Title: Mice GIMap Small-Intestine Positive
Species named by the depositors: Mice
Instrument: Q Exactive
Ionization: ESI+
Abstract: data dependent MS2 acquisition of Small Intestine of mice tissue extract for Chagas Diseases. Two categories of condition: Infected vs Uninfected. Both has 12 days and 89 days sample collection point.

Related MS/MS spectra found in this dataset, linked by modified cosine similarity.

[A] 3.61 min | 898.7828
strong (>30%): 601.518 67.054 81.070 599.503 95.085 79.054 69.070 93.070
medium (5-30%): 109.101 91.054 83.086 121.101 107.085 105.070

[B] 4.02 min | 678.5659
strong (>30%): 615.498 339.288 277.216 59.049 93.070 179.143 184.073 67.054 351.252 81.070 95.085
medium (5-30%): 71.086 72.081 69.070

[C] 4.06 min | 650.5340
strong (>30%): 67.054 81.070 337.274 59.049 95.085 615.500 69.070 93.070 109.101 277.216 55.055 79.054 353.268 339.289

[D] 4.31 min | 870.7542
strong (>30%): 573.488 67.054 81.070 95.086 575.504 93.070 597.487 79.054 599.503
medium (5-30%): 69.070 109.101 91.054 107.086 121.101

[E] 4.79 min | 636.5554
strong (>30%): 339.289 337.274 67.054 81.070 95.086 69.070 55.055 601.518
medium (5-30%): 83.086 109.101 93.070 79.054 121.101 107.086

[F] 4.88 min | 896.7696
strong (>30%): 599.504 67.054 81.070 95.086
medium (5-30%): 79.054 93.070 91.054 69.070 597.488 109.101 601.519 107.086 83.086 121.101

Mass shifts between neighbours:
F vs D: delta m/z 26.015, +C2H2
A vs D: delta m/z 28.029, +C2H4
F vs E: delta m/z 260.214, +C18H28O
C vs E: delta m/z 13.979, +O -H2
B vs C: delta m/z 28.032, +C2H4

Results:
D: triacylglycerol; TG 52:5; C55H96O6; [M+NH4]+. Sum composition; the individual chains are not resolved.
F: Assigned ions: 599.504 C39H67O4+, 95.086 C7H11+, 93.070 C7H9+, 81.070 C6H9+, 79.054 C6H7+, 67.054 C5H7+. triacylglycerol; TG 54:6; C57H98O6; [M+NH4]+. Sum composition; the individual chains are not resolved.
A: Level 3: TG 54:5 | C57H100O6 | [M+NH4]+. Sum composition; the individual chains are not resolved.
E: Level 3: DG 18:1_18:2 | C39H70O5 | [M+NH4]+.
C: The ion is C39H72NO6+. Class: Glycerolipids.
B: The ion is best explained as C41H76NO6+.
